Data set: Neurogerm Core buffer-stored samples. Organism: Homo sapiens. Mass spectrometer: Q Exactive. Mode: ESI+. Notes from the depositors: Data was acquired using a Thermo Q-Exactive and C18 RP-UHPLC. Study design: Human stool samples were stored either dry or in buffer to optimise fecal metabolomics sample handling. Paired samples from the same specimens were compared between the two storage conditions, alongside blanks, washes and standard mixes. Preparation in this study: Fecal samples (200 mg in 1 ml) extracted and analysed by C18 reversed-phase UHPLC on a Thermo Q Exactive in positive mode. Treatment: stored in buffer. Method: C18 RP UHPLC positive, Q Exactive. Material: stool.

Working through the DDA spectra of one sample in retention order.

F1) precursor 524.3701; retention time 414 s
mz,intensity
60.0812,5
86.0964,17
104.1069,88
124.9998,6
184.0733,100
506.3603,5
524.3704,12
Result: [M+H]+ of LPC 18:0, C26H54NO7P (rule-based lipid annotation).
Assigned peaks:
- 60.0812 = C3H10N+
- 86.0964 = C5H12N+
- 104.1069 = C5H14NO+
- 124.9998 = C2H6O4P+
- 184.0733 = C5H15NO4P+
- 506.3603 = C26H53NO6P+ (H2O lost)
- 524.3704 = C26H55NO7P+ precursor

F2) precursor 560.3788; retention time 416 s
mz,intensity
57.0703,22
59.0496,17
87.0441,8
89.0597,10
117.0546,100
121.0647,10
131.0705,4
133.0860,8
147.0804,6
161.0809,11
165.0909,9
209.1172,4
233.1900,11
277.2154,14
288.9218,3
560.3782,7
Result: C29H54NO9+; most likely C29H50O9 as [M+NH4]+. No structure assigned.
Chance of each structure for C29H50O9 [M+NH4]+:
- 0.22 COC(=O)COCCOCCOCCOCCOCCOCCOc1ccc(C(C)(C)CC(C)(C)C)cc1 (in silico)
- 0.05 CCCCCCCCc1ccc(OCCOCCOCCOCCOCCOCCOCC(=O)OC)cc1
- 0.73 not listed
Assigned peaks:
- 57.0703 = C4H9+
- 59.0496 = C3H7O+
- 87.0441 = C4H7O2+
- 89.0597 = C4H9O2+
- 117.0546 = C5H9O3+
- 121.0647 = C8H9O+
- 133.0860 = C6H13O3+
- 147.0804 = C10H11O+
- 161.0809 = C7H13O4+
- 165.0909 = C10H13O2+
- 209.1172 = C12H17O3+
- 233.1900 = C16H25O+
- 277.2154 = C18H29O2+
- 560.3782 = C29H54NO9+ precursor

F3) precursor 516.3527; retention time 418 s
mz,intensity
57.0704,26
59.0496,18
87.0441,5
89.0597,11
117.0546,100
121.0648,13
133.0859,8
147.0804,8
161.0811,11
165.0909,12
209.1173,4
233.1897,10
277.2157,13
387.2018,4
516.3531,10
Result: C27H50NO8+; most likely C27H46O8 as [M+NH4]+. No structure assigned. Class: Benzene and substituted derivatives.
Chance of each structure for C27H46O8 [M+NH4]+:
- 0.23 COC(=O)COCCOCCOCCOCCOCCOc1ccc(C(C)(C)CC(C)(C)C)cc1 (in silico)
- 0.77 not listed
Assigned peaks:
- 57.0704 = C4H9+
- 59.0496 = C3H7O+
- 87.0441 = C4H7O2+
- 117.0546 = C5H9O3+
- 121.0648 = C8H9O+
- 147.0804 = C10H11O+
- 161.0811 = C7H13O4+
- 165.0909 = C10H13O2+
- 209.1173 = C12H17O3+
- 233.1897 = C16H25O+
- 277.2157 = C18H29O2+
- 516.3531 = C27H50NO8+ precursor

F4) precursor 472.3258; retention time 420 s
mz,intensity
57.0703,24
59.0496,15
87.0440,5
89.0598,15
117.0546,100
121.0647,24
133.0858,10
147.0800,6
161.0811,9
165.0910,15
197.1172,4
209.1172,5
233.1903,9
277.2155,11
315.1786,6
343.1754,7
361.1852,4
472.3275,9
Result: C25H46NO7+; most likely C25H42O7 as [M+NH4]+. No structure assigned. Class: Benzene and substituted derivatives.
Chance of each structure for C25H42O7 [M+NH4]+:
- 0.21 COC(=O)COCCOCCOCCOCCOc1ccc(C(C)(C)CC(C)(C)C)cc1 (in silico)
- 0.04 CCCCCCCCc1ccc(OCCOCCOCCOCCOCC(=O)OC)cc1
- 0.75 not listed
Assigned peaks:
- 57.0703 = C4H9+
- 59.0496 = C3H7O+
- 87.0440 = C4H7O2+
- 117.0546 = C5H9O3+
- 121.0647 = C8H9O+
- 147.0800 = C10H11O+
- 161.0811 = C7H13O4+
- 165.0910 = C10H13O2+
- 197.1172 = C11H17O3+
- 209.1172 = C12H17O3+
- 233.1903 = C16H25O+
- 277.2155 = C18H29O2+
- 343.1754 = C17H27O7+
- 472.3275 = C25H46NO7+ precursor

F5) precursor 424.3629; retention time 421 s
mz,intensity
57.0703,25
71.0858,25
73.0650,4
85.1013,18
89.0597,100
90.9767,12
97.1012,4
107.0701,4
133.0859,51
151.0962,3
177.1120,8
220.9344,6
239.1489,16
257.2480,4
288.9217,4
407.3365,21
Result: Laureth-5, CCCCCCCCCCCCOCCOCCOCCOCCOCCO or a close isomer (C22H46O6, [M+NH4]+). Class: Organooxygen compounds.
Chance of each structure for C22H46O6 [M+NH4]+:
- 0.34 Laureth-5, CCCCCCCCCCCCOCCOCCOCCOCCOCCO
- 0.07 CCCCCC(C)CCCCCOCCOCCOCCOCCOCCO
- 0.06 CCCCCCCCC(C)CCOCCOCCOCCOCCOCCO
- 0.03 CCCCCCC(C)CCCCOCCOCCOCCOCCOCCO
- 0.50 not listed
Assigned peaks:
- 57.0703 = C4H9+
- 71.0858 = C5H11+
- 73.0650 = C4H9O+
- 85.1013 = C6H13+
- 239.1489 = C10H23O6+
- 407.3365 = C22H47O6+ (NH3 lost)

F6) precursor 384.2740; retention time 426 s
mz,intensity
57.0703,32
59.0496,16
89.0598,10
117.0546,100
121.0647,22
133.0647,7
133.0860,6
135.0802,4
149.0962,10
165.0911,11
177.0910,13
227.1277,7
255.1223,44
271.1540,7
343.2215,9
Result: C21H38NO5+; most likely C21H34O5 as [M+NH4]+. No structure assigned. Class: Benzene and substituted derivatives.
Chance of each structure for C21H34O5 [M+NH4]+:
- 0.17 COC(=O)COCCOCCOc1ccc(C(C)(C)CC(C)(C)C)cc1 (in silico)
- 0.83 not listed
Assigned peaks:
- 57.0703 = C4H9+
- 59.0496 = C3H7O+
- 117.0546 = C5H9O3+
- 121.0647 = C8H9O+
- 133.0647 = C9H9O+
- 149.0962 = C10H13O+
- 165.0911 = C10H13O2+
- 177.0910 = C11H13O2+
- 227.1277 = C12H19O4+
- 255.1223 = C13H19O5+
- 271.1540 = C14H23O5+

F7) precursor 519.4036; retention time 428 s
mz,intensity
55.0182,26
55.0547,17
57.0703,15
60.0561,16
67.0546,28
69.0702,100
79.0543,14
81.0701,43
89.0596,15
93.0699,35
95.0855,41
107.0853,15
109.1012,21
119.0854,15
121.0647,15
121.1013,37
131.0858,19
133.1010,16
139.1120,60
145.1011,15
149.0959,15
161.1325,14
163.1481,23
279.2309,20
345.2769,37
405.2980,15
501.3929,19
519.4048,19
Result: Tentative composition C32H55O5+.
Assigned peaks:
- 55.0182 = C3H3O+
- 55.0547 = C4H7+
- 57.0703 = C4H9+
- 67.0546 = C5H7+
- 69.0702 = C5H9+
- 79.0543 = C6H7+
- 81.0701 = C6H9+
- 93.0699 = C7H9+
- 95.0855 = C7H11+
- 107.0853 = C8H11+
- 109.1012 = C8H13+
- 119.0854 = C9H11+
- 121.0647 = C8H9O+
- 121.1013 = C9H13+
- 131.0858 = C10H11+
- 133.1010 = C10H13+
- 139.1120 = C9H15O+
- 145.1011 = C11H13+
- 149.0959 = C10H13O+
- 161.1325 = C12H17+
- 163.1481 = C12H19+
- 279.2309 = C18H31O2+
- 405.2980 = C25H41O4+
- 501.3929 = C32H53O4+ (H2O lost)
- 519.4048 = C32H55O5+ precursor

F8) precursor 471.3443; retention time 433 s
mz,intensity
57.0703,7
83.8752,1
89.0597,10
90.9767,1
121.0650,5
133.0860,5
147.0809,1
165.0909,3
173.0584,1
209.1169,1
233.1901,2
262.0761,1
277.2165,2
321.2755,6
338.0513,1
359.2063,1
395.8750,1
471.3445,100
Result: C28H48NaO4+; most likely C28H48O4 as [M+Na]+. No structure assigned. Class: Prenol lipids. Another ion of the same compound would help confirm this.
Assigned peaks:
- 57.0703 = C4H9+
- 121.0650 = C8H9O+
- 147.0809 = C10H11O+
- 165.0909 = C10H13O2+
- 209.1169 = C12H17O3+
- 233.1901 = C16H25O+
- 277.2165 = C18H29O2+
- 321.2755 = C19H38NaO2+
- 471.3445 = C28H48NaO4+ precursor

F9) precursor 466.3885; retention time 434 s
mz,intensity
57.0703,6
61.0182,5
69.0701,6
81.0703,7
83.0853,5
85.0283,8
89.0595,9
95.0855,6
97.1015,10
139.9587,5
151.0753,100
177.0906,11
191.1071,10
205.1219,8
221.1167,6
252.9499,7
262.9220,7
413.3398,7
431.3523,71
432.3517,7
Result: C28H52NO4+; most likely C28H48O4 as [M+NH4]+. No structure assigned. Class: Prenol lipids.
Assigned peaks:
- 57.0703 = C4H9+
- 69.0701 = C5H9+
- 81.0703 = C6H9+
- 83.0853 = C6H11+
- 85.0283 = C4H5O2+
- 95.0855 = C7H11+
- 97.1015 = C7H13+
- 151.0753 = C9H11O2+
- 177.0906 = C11H13O2+
- 191.1071 = C12H15O2+
- 205.1219 = C13H17O2+
- 221.1167 = C13H17O3+
- 413.3398 = C28H45O2+ (2 H2O + NH3 lost)
- 431.3523 = C28H47O3+ (H2O + NH3 lost)

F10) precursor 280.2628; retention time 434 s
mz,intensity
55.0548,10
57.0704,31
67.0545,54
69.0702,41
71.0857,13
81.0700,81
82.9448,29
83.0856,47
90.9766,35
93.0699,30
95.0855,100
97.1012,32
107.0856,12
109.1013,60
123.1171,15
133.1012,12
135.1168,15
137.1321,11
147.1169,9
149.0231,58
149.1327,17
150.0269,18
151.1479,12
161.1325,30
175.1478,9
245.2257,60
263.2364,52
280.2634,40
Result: Composition C18H34NO+; not identified further. Class: Fatty Acyls.
Assigned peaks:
- 55.0548 = C4H7+
- 57.0704 = C4H9+
- 67.0545 = C5H7+
- 69.0702 = C5H9+
- 71.0857 = C5H11+
- 81.0700 = C6H9+
- 83.0856 = C6H11+
- 93.0699 = C7H9+
- 95.0855 = C7H11+
- 97.1012 = C7H13+
- 107.0856 = C8H11+
- 109.1013 = C8H13+
- 123.1171 = C9H15+
- 133.1012 = C10H13+
- 135.1168 = C10H15+
- 137.1321 = C10H17+
- 147.1169 = C11H15+
- 149.1327 = C11H17+
- 151.1479 = C11H19+
- 245.2257 = C18H29+ (H2O + NH3 lost)
- 263.2364 = C18H31O+ (NH3 lost)
- 280.2634 = C18H34NO+ precursor

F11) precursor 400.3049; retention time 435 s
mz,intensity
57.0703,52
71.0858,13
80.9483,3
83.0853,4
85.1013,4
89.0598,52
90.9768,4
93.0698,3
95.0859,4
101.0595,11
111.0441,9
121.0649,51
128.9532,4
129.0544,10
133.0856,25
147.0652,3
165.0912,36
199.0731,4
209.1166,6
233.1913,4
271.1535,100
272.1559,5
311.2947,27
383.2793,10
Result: C22H42NO5+; most likely C22H38O5 as [M+NH4]+. No structure assigned.
Chance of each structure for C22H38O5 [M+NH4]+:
- 0.32 Triton X-45(n=4), CC(C)(C)CC(C)(C)c1ccc(OCCOCCOCCOCCO)cc1
- 0.68 not listed
Assigned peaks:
- 57.0703 = C4H9+
- 71.0858 = C5H11+
- 101.0595 = C5H9O2+
- 111.0441 = C6H7O2+
- 121.0649 = C8H9O+
- 129.0544 = C6H9O3+
- 165.0912 = C10H13O2+
- 209.1166 = C12H17O3+
- 271.1535 = C14H23O5+
- 311.2947 = C20H39O2+ (C2H3NO3 lost)
- 383.2793 = C22H39O5+ (NH3 lost)

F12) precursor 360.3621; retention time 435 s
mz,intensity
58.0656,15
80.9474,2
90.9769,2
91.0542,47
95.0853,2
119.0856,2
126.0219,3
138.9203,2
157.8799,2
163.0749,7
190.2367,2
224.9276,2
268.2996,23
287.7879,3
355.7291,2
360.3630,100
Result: Cetalkonium, CCCCCCCCCCCCCCCC[N+](C)(C)Cc1ccccc1 or a close isomer (C25H46N, [M]+). Class: Benzene and substituted derivatives.
Chance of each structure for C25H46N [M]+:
- 0.96 Cetalkonium, CCCCCCCCCCCCCCCC[N+](C)(C)Cc1ccccc1
- 0.04 not listed
Assigned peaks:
- 58.0656 = C3H8N+
- 91.0542 = C7H7+
- 95.0853 = C7H11+
- 119.0856 = C9H11+
- 268.2996 = C18H38N+ (C7H8 lost)
- 360.3630 = C25H46N+ precursor

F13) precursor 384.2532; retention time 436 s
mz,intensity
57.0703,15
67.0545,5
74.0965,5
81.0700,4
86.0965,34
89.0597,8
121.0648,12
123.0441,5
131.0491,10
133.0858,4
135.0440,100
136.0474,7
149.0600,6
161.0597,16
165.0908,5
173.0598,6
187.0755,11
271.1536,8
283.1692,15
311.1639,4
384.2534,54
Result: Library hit: guineensine; C24H33NO3; [M+H]+; CC(C)CNC(=O)C=CC=CCCCCCCC=Cc1ccc2c(c1)OCO2. Chain isomers are possible. (Organoheterocyclic compounds / Benzodioxoles).
Assigned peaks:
- 57.0703 = C4H9+
- 67.0545 = C5H7+
- 74.0965 = C4H12N+
- 81.0700 = C6H9+
- 86.0965 = C5H12N+
- 123.0441 = C7H7O2+
- 131.0491 = C9H7O+
- 135.0440 = C8H7O2+
- 149.0600 = C9H9O2+
- 161.0597 = C10H9O2+
- 173.0598 = C11H9O2+
- 187.0755 = C12H11O2+
- 283.1692 = C19H23O2+
- 311.1639 = C20H23O3+ (C4H11N lost)
- 384.2534 = C24H34NO3+ precursor

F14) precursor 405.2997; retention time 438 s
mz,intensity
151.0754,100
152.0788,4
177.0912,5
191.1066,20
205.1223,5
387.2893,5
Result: Composition C25H41O4+; not identified further. Class: Prenol lipids.
Assigned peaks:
- 151.0754 = C9H11O2+
- 177.0912 = C11H13O2+
- 191.1066 = C12H15O2+
- 205.1223 = C13H17O2+
- 387.2893 = C25H39O3+ (H2O lost)

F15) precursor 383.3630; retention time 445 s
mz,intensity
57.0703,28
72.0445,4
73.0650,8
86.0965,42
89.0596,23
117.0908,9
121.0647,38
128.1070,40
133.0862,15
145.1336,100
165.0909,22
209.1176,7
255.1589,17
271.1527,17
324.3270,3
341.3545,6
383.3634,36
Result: C23H47N2O2+; most likely C23H46N2O2 as [M+H]+. No structure assigned.
Chance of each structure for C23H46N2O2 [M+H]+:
- 0.12 CCCCCCCCCCCCCCCC(=O)NCCCCCNC(C)=O (in silico)
- 0.88 not listed
Assigned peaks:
- 57.0703 = C4H9+
- 73.0650 = C4H9O+
- 86.0965 = C5H12N+
- 117.0908 = C6H13O2+
- 121.0647 = C8H9O+
- 128.1070 = C7H14NO+
- 145.1336 = C7H17N2O+
- 165.0909 = C10H13O2+
- 383.3634 = C23H47N2O2+ precursor

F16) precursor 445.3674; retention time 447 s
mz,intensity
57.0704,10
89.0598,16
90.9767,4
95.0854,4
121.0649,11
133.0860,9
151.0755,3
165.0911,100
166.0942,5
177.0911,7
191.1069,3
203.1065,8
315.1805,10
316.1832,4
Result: Composition C29H49O3+; not identified further. Class: Prenol lipids.
Assigned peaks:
- 57.0704 = C4H9+
- 121.0649 = C8H9O+
- 165.0911 = C10H13O2+
- 177.0911 = C11H13O2+
- 203.1065 = C13H15O2+

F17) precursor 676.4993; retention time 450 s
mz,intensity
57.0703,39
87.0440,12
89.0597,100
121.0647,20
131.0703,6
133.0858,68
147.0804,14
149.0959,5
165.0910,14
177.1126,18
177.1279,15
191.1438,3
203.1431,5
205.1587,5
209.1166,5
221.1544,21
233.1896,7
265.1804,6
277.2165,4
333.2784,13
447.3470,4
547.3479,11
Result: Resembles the [M+NH4]+ spectrum of Nonoxynol-9 (CCCCCCCCCc1ccc(OCCOCCOCCOCCOCCOCCOCCOCCOCCO)cc1, m/z 634.4525); the precursor differs by +C3H6. Ion C36H70NO10+, neutral C36H66O10. The formula is firmer than the structure.
Assigned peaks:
- 57.0703 = C4H9+
- 87.0440 = C4H7O2+
- 121.0647 = C8H9O+
- 131.0703 = C6H11O3+
- 147.0804 = C10H11O+
- 149.0959 = C10H13O+
- 165.0910 = C10H13O2+
- 177.1279 = C12H17O+
- 191.1438 = C13H19O+
- 205.1587 = C14H21O+
- 209.1166 = C12H17O3+
- 333.2784 = C22H37O2+

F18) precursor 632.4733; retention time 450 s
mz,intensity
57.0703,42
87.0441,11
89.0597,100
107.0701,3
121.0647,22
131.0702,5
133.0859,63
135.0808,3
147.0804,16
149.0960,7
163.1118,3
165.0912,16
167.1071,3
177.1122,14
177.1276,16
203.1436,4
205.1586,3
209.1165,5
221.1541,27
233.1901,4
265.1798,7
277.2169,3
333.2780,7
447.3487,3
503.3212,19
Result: C34H66NO9+; most likely C34H62O9 as [M+NH4]+. No structure assigned. Class: Benzene and substituted derivatives.
Assigned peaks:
- 57.0703 = C4H9+
- 87.0441 = C4H7O2+
- 121.0647 = C8H9O+
- 131.0702 = C6H11O3+
- 147.0804 = C10H11O+
- 149.0960 = C10H13O+
- 165.0912 = C10H13O2+
- 177.1276 = C12H17O+
- 209.1165 = C12H17O3+
- 221.1541 = C14H21O2+
- 265.1798 = C16H25O3+
- 333.2780 = C22H37O2+
- 503.3212 = C26H47O9+

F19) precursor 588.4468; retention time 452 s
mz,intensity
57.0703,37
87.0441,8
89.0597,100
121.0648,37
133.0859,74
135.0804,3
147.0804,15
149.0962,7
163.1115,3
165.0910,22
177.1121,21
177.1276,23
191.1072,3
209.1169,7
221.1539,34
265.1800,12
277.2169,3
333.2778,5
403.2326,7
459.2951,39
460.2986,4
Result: C32H62NO8+; most likely C32H58O8 as [M+NH4]+. No structure assigned.
Assigned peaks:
- 57.0703 = C4H9+
- 87.0441 = C4H7O2+
- 121.0648 = C8H9O+
- 147.0804 = C10H11O+
- 149.0962 = C10H13O+
- 165.0910 = C10H13O2+
- 177.1276 = C12H17O+
- 209.1169 = C12H17O3+
- 221.1539 = C14H21O2+
- 265.1800 = C16H25O3+
- 403.2326 = C20H35O8+
- 459.2951 = C24H43O8+

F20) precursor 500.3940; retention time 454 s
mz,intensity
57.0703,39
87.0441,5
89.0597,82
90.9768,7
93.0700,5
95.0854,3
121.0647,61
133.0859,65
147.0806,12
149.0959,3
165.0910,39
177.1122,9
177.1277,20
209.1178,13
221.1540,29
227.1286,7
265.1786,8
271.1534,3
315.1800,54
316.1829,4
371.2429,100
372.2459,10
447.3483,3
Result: Composition C28H54NO6+; not identified further. Class: Benzene and substituted derivatives. Possibly formed in the source.
Assigned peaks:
- 57.0703 = C4H9+
- 87.0441 = C4H7O2+
- 93.0700 = C7H9+
- 121.0647 = C8H9O+
- 147.0806 = C10H11O+
- 165.0910 = C10H13O2+
- 177.1277 = C12H17O+
- 209.1178 = C12H17O3+
- 221.1540 = C14H21O2+
- 227.1286 = C12H19O4+
- 265.1786 = C16H25O3+
- 315.1800 = C16H27O6+
- 371.2429 = C20H35O6+

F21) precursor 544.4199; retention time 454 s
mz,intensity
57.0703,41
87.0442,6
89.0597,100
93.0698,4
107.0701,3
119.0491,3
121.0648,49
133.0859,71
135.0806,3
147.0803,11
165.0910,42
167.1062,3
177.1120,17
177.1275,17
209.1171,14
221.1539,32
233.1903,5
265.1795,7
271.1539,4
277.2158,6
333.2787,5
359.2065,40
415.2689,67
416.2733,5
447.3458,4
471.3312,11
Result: Composition C30H58NO7+; not identified further. Class: Benzene and substituted derivatives.
Assigned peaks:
- 57.0703 = C4H9+
- 87.0442 = C4H7O2+
- 121.0648 = C8H9O+
- 147.0803 = C10H11O+
- 165.0910 = C10H13O2+
- 177.1275 = C12H17O+
- 209.1171 = C12H17O3+
- 221.1539 = C14H21O2+
- 233.1903 = C16H25O+
- 265.1795 = C16H25O3+
- 271.1539 = C14H23O5+
- 277.2158 = C18H29O2+
- 359.2065 = C18H31O7+
- 415.2689 = C22H39O7+
- 471.3312 = C26H47O7+ (C4H11N lost)

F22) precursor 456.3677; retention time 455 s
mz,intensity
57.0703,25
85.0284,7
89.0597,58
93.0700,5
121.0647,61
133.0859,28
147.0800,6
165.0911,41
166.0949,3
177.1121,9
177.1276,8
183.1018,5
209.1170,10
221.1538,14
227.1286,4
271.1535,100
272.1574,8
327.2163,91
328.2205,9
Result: C26H50NO5+; most likely C26H46O5 as [M+NH4]+. No structure assigned. Class: Benzene and substituted derivatives.
Assigned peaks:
- 57.0703 = C4H9+
- 85.0284 = C4H5O2+
- 93.0700 = C7H9+
- 121.0647 = C8H9O+
- 147.0800 = C10H11O+
- 165.0911 = C10H13O2+
- 177.1276 = C12H17O+
- 183.1018 = C10H15O3+
- 209.1170 = C12H17O3+
- 221.1538 = C14H21O2+
- 271.1535 = C14H23O5+
- 327.2163 = C18H31O5+
